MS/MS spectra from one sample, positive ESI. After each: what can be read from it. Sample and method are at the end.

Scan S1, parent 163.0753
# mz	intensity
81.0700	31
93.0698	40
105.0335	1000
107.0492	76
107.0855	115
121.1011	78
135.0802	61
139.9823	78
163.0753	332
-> Ion formula C10H11O2+; adduct and structure open. (p = 1.00). Retention 211 s.
Assigned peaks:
  93.0698 C7H9+ (C3H2O2 lost)
  105.0335 C7H5O+ (C3H6O lost)
  107.0492 C7H7O+ (C3H4O lost)
  107.0855 C8H11+ (C2O2 lost)
  135.0802 C9H11O+ (CO lost)
  163.0753 C10H11O2+ (precursor)

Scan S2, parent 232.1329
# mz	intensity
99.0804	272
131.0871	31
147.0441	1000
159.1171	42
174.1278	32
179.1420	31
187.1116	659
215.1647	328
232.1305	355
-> Ion formula C14H18NO2+; adduct and structure open. (p = 0.99). Retention 218 s.
Assigned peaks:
  99.0804 C6H11O+
  147.0441 C9H7O2+ (C5H11N lost)
  159.1171 C12H15+ (C2H3NO2 lost)
  187.1116 C13H15O+ (CH3NO lost)

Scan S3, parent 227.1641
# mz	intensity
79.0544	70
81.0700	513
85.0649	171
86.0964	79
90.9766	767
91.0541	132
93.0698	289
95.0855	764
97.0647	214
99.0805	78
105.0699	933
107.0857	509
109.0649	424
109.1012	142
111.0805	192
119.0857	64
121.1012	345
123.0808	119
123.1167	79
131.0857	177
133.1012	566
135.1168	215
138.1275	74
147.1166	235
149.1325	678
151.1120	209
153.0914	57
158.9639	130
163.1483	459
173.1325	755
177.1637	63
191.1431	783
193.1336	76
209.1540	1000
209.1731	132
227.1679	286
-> Ion formula C13H23O3+; adduct and structure open. (p = 1.00). Retention 218 s.
Assigned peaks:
  79.0544 C6H7+
  81.0700 C6H9+
  85.0649 C5H9O+
  91.0541 C7H7+
  93.0698 C7H9+
  95.0855 C7H11+
  97.0647 C6H9O+
  99.0805 C6H11O+
  105.0699 C8H9+
  107.0857 C8H11+
  109.0649 C7H9O+
  109.1012 C8H13+
  111.0805 C7H11O+
  119.0857 C9H11+
  121.1012 C9H13+
  123.0808 C8H11O+
  123.1167 C9H15+
  131.0857 C10H11+ (C3H12O3 lost)
  133.1012 C10H13+ (C3H10O3 lost)
  135.1168 C10H15+ (C3H8O3 lost)
  147.1166 C11H15+ (C2H8O3 lost)
  149.1325 C11H17+ (C2H6O3 lost)
  151.1120 C10H15O+ (C3H8O2 lost)
  153.0914 C9H13O2+ (C4H10O lost)
  163.1483 C12H19+ (CH2O2 + H2O lost)
  173.1325 C13H17+ (3 H2O lost)
  191.1431 C13H19O+ (2 H2O lost)
  209.1540 C13H21O2+ (H2O lost)

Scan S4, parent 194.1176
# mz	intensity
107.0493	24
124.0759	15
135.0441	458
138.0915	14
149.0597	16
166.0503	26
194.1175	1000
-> Ion formula C11H16NO2+; adduct and structure open. (p = 0.99). Retention 219 s.
Assigned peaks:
  107.0493 C7H7O+ (C4H9NO lost)
  135.0441 C8H7O2+ (C3H9N lost)
  194.1175 C11H16NO2+ (precursor)

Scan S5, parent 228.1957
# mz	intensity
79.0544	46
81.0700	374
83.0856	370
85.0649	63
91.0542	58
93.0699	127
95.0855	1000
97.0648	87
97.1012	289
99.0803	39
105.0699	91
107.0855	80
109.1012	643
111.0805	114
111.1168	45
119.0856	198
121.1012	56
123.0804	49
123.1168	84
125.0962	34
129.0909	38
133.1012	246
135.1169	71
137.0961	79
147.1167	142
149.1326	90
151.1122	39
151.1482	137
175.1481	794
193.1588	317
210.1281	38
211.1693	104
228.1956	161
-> Ion formula C13H26NO2+; adduct and structure open. Likely class: Fatty Acyls. (p = 1.00). Retention 222 s.
Assigned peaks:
  79.0544 C6H7+
  81.0700 C6H9+
  83.0856 C6H11+
  85.0649 C5H9O+
  91.0542 C7H7+
  93.0699 C7H9+
  95.0855 C7H11+
  97.0648 C6H9O+
  97.1012 C7H13+
  105.0699 C8H9+
  107.0855 C8H11+
  109.1012 C8H13+
  111.0805 C7H11O+
  111.1168 C8H15+
  119.0856 C9H11+
  121.1012 C9H13+
  123.0804 C8H11O+
  123.1168 C9H15+
  133.1012 C10H13+ (C3H13NO2 lost)
  135.1169 C10H15+ (C3H11NO2 lost)
  147.1167 C11H15+ (C2H11NO2 lost)
  149.1326 C11H17+ (C2H9NO2 lost)
  151.1482 C11H19+ (C2H7NO2 lost)
  175.1481 C13H19+ (2 H2O + NH3 lost)
  193.1588 C13H21O+ (H2O + NH3 lost)
  211.1693 C13H23O2+ (NH3 lost)
  228.1956 C13H26NO2+ (precursor)

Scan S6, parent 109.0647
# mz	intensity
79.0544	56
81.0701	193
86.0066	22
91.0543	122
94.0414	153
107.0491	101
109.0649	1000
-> Ion formula C7H9O+; adduct and structure open. Likely class: Phenols. (p = 1.00). Retention 223 s.
Assigned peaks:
  79.0544 C6H7+ (CH2O lost)
  81.0701 C6H9+ (CO lost)
  91.0543 C7H7+ (H2O lost)
  94.0414 C6H6O+•
  109.0649 C7H9O+ (precursor)

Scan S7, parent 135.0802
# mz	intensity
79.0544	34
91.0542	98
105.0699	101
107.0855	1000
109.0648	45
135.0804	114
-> Ion formula C9H11O+; adduct and structure open. (p = 1.00). Retention 224 s.
Assigned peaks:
  91.0542 C7H7+ (C2H4O lost)
  105.0699 C8H9+ (CH2O lost)
  107.0855 C8H11+ (CO lost)
  109.0648 C7H9O+ (C2H2 lost)
  135.0804 C9H11O+ (precursor)

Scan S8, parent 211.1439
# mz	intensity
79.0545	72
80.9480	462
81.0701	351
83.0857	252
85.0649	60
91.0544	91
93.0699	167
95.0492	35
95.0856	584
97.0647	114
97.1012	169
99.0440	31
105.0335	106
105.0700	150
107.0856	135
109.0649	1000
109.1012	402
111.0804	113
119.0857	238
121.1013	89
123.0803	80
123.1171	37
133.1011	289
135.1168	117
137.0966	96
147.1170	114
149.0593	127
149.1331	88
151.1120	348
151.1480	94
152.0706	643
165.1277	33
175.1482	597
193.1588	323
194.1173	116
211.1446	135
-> Ion formula C11H19N2O2+; adduct and structure open. (p = 0.93). Retention 224 s.
Assigned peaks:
  79.0545 C6H7+
  81.0701 C6H9+
  83.0857 C6H11+
  85.0649 C5H9O+
  91.0544 C7H7+
  93.0699 C7H9+
  95.0856 C7H11+
  97.0647 C6H9O+
  97.1012 C7H13+
  105.0335 C7H5O+
  105.0700 C8H9+
  107.0856 C8H11+
  109.0649 C7H9O+
  109.1012 C8H13+
  111.0804 C7H11O+
  119.0857 C9H11+ (C2H8N2O2 lost)
  121.1013 C9H13+ (C2H6N2O2 lost)
  123.0803 C8H11O+ (C3H8N2O lost)
  133.1011 C10H13+ (CH6N2O2 lost)
  135.1168 C10H15+ (CH4N2O2 lost)
  137.0966 C9H13O+ (C2H6N2O lost)
  151.1120 C10H15O+ (CH4N2O lost)
  152.0706 C8H10NO2+ (C3H9N lost)
  194.1173 C11H16NO2+ (NH3 lost)
  211.1446 C11H19N2O2+ (precursor)

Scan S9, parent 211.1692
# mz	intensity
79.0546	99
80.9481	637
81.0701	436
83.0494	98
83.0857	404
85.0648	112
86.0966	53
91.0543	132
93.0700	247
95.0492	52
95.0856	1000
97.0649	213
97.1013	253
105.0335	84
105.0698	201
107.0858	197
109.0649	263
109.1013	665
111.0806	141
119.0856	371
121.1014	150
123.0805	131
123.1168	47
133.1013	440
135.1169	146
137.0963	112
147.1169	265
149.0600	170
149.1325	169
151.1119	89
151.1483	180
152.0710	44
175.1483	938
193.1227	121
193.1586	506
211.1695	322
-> Ion formula C13H23O2+; adduct and structure open. (p = 1.00). Retention 225 s.
Assigned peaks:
  79.0546 C6H7+
  81.0701 C6H9+
  83.0494 C5H7O+
  83.0857 C6H11+
  85.0648 C5H9O+
  91.0543 C7H7+
  93.0700 C7H9+
  95.0492 C6H7O+
  95.0856 C7H11+
  97.0649 C6H9O+
  97.1013 C7H13+
  105.0698 C8H9+
  107.0858 C8H11+
  109.0649 C7H9O+
  109.1013 C8H13+
  111.0806 C7H11O+
  121.1014 C9H13+ (C4H10O2 lost)
  123.0805 C8H11O+ (C5H12O lost)
  123.1168 C9H15+ (C4H8O2 lost)
  133.1013 C10H13+ (C3H10O2 lost)
  135.1169 C10H15+ (C3H8O2 lost)
  137.0963 C9H13O+ (C4H10O lost)
  147.1169 C11H15+ (C2H8O2 lost)
  149.1325 C11H17+ (C2H6O2 lost)
  151.1119 C10H15O+ (C3H8O lost)
  151.1483 C11H19+ (C2H4O2 lost)
  175.1483 C13H19+ (2 H2O lost)
  193.1586 C13H21O+ (H2O lost)
  211.1695 C13H23O2+ (precursor)

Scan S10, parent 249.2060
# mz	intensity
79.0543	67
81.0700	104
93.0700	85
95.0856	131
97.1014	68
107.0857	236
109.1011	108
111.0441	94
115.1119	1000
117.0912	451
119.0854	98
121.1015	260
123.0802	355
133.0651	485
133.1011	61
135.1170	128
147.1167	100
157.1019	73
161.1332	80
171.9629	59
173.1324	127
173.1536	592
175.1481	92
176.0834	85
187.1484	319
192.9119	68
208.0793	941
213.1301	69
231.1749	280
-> Ion C13H29O4+, likely [M+H]+ of C13H28O4; structure open. Likely class: Organooxygen compounds. (p = 0.94). Retention 226 s.
Assigned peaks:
  79.0543 C6H7+
  81.0700 C6H9+
  93.0700 C7H9+
  95.0856 C7H11+
  97.1014 C7H13+
  107.0857 C8H11+
  109.1011 C8H13+
  115.1119 C7H15O+
  117.0912 C6H13O2+
  119.0854 C9H11+
  121.1015 C9H13+
  123.0802 C8H11O+
  133.1011 C10H13+
  135.1170 C10H15+
  147.1167 C11H15+
  161.1332 C12H17+ (CH12O4 lost)
  173.1536 C10H21O2+ (C3H8O2 lost)
Chance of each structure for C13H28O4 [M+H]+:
  Tri(propylene glycol) butyl ether, CCCCOCC(C)OCC(C)OCC(C)O, p=18%
  2-[2-(2-butoxypropoxy)propoxy]propan-1-ol, CCCCOC(C)COC(C)COC(C)CO, p=5%
  3-[3-(3-butoxypropoxy)propoxy]propan-1-ol, CCCCOCCCOCCCOCCCO, p=4%
  none of these, p=73%

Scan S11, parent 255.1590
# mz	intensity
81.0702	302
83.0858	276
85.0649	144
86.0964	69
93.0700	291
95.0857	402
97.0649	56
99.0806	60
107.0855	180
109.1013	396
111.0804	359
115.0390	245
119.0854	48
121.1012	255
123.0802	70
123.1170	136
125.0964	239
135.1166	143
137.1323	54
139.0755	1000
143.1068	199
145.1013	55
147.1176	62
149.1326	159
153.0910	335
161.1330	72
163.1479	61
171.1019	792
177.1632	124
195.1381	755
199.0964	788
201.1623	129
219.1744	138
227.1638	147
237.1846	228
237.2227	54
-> Ion formula C14H23O4+; adduct and structure open. (p = 0.93). Retention 228 s.
Assigned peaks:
  81.0702 C6H9+
  83.0858 C6H11+
  85.0649 C5H9O+
  93.0700 C7H9+
  95.0857 C7H11+
  97.0649 C6H9O+
  99.0806 C6H11O+
  107.0855 C8H11+
  109.1013 C8H13+
  111.0804 C7H11O+
  115.0390 C5H7O3+
  119.0854 C9H11+
  121.1012 C9H13+
  123.0802 C8H11O+
  123.1170 C9H15+
  125.0964 C8H13O+
  135.1166 C10H15+
  137.1323 C10H17+
  139.0755 C8H11O2+
  143.1068 C8H15O2+
  145.1013 C11H13+
  147.1176 C11H15+
  149.1326 C11H17+
  153.0910 C9H13O2+
  161.1330 C12H17+ (C2H6O4 lost)
  163.1479 C12H19+ (C2H4O4 lost)
  171.1019 C9H15O3+ (C5H8O lost)
  177.1632 C13H21+ (CH2O4 lost)
  195.1381 C12H19O2+ (C2H4O2 lost)
  199.0964 C10H15O4+ (C4H8 lost)
  227.1638 C13H23O3+ (CO lost)

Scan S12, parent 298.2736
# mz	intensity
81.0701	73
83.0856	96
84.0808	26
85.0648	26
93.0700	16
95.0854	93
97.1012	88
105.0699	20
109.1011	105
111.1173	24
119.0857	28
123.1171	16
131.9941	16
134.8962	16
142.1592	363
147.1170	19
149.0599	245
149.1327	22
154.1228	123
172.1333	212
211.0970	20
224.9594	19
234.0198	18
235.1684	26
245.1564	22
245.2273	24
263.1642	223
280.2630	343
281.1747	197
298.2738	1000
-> Ion C18H36NO2+, likely [M+H]+ of C18H35NO2; structure open. (p = 0.75). Retention 231 s.
Assigned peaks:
  81.0701 C6H9+
  83.0856 C6H11+
  84.0808 C5H10N+
  85.0648 C5H9O+
  93.0700 C7H9+
  95.0854 C7H11+
  97.1012 C7H13+
  105.0699 C8H9+
  109.1011 C8H13+
  111.1173 C8H15+
  119.0857 C9H11+
  123.1171 C9H15+
  142.1592 C9H20N+
  147.1170 C11H15+
  149.1327 C11H17+
  154.1228 C9H16NO+
  172.1333 C9H18NO2+
  245.2273 C18H29+ (2 H2O + NH3 lost)
  280.2630 C18H34NO+ (H2O lost)
  298.2738 C18H36NO2+ (precursor)
Chance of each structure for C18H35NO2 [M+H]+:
  8-(3-octylaziridin-2-yl)octanoic acid, CCCCCCCCC1NC1CCCCCCCC(=O)O, p=34%
  none of these, p=66%

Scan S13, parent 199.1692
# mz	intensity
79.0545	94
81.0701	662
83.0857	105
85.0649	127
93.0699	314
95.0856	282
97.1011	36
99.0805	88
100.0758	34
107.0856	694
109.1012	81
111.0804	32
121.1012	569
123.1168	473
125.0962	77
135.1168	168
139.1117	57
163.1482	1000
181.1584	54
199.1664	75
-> Ion C12H23O2+, likely [M+H]+ of C12H22O2; structure open. (p = 0.83). Retention 231 s.
Assigned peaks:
  79.0545 C6H7+
  81.0701 C6H9+
  83.0857 C6H11+
  85.0649 C5H9O+
  93.0699 C7H9+
  95.0856 C7H11+
  99.0805 C6H11O+
  107.0856 C8H11+ (C4H12O2 lost)
  109.1012 C8H13+ (C4H10O2 lost)
  121.1012 C9H13+ (C3H10O2 lost)
  123.1168 C9H15+ (C3H8O2 lost)
  125.0962 C8H13O+ (C4H10O lost)
  135.1168 C10H15+ (C2H8O2 lost)
  139.1117 C9H15O+ (C3H8O lost)
  163.1482 C12H19+ (2 H2O lost)
  181.1584 C12H21O+ (H2O lost)

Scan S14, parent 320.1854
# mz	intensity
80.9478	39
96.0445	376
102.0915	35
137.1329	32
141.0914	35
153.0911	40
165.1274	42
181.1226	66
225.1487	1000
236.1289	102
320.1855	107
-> Ion formula C18H26NO4+; adduct and structure open. (p = 0.93). Retention 234 s.
Assigned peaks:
  96.0445 C5H6NO+
  153.0911 C9H13O2+
  165.1274 C11H17O+
  181.1226 C11H17O2+
  225.1487 C13H21O3+ (C5H5NO lost)
  236.1289 C13H18NO3+ (C5H8O lost)
  320.1855 C18H26NO4+ (precursor)

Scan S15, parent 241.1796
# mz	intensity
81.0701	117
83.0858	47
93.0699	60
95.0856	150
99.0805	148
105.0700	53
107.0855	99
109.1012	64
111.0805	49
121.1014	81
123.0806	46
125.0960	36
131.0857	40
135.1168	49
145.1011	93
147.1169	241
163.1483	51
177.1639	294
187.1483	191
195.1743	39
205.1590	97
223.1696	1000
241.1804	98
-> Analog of FA 18:2;O; mass difference -56.0626, -C4H8. So [M+H]+ of C14H24O3. Suggests C4H8 fewer (shorter chain). Treat the relationship as a lead only. Retention 237 s.
Assigned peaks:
  81.0701 C6H9+
  83.0858 C6H11+
  93.0699 C7H9+
  95.0856 C7H11+
  99.0805 C6H11O+
  105.0700 C8H9+
  107.0855 C8H11+
  109.1012 C8H13+
  111.0805 C7H11O+
  121.1014 C9H13+
  123.0806 C8H11O+
  125.0960 C8H13O+
  131.0857 C10H11+
  135.1168 C10H15+
  145.1011 C11H13+ (C3H12O3 lost)
  147.1169 C11H15+ (C3H10O3 lost)
  163.1483 C12H19+ (C2H6O3 lost)
  177.1639 C13H21+ (CH2O2 + H2O lost)
  187.1483 C14H19+ (3 H2O lost)
  195.1743 C13H23O+ (CH2O2 lost)
  205.1590 C14H21O+ (2 H2O lost)
  223.1696 C14H23O2+ (H2O lost)
  241.1804 C14H25O3+ (precursor)

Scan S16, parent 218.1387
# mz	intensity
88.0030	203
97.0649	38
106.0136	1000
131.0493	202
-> Ion formula C10H20NO4+; adduct and structure open. (p = 0.99). Retention 240 s.
Assigned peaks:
  88.0030 C2H2NO3+
  106.0136 C2H4NO4+

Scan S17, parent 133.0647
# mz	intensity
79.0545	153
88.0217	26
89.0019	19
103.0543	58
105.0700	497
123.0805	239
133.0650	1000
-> Ion formula C9H9O+; adduct and structure open. Likely class: Benzene and substituted derivatives. (p = 1.00). Retention 244 s.
Assigned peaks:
  79.0545 C6H7+ (C3H2O lost)
  103.0543 C8H7+ (CH2O lost)
  105.0700 C8H9+ (CO lost)
  133.0650 C9H9O+ (precursor)

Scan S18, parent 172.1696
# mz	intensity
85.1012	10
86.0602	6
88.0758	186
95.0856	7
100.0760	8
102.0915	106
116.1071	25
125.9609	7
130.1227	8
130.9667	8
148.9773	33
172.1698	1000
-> Ion C10H22NO+, likely [M+H]+ of C10H21NO; structure open. (p = 0.99). Retention 245 s.
Assigned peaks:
  85.1012 C6H13+ (C4H9NO lost)
  88.0758 C4H10NO+ (C6H12 lost)
  100.0760 C5H10NO+ (C5H12 lost)
  102.0915 C5H12NO+ (C5H10 lost)
  116.1071 C6H14NO+ (C4H8 lost)
  130.1227 C7H16NO+ (C3H6 lost)
  172.1698 C10H22NO+ (precursor)
Chance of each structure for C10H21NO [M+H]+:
  Decanamide, CCCCCCCCCC(N)=O, p=12%
  N,N-Dimethyloctanamide, CCCCCCCC(=O)N(C)C, p=7%
  none of these, p=81%

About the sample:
Organism: Homo sapiens
Instrument: Q Exactive
Study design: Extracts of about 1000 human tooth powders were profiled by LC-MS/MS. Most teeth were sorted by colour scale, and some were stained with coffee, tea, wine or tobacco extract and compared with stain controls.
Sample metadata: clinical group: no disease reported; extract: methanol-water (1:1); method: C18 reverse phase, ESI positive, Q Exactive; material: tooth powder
Project: phase2 1000 teeth
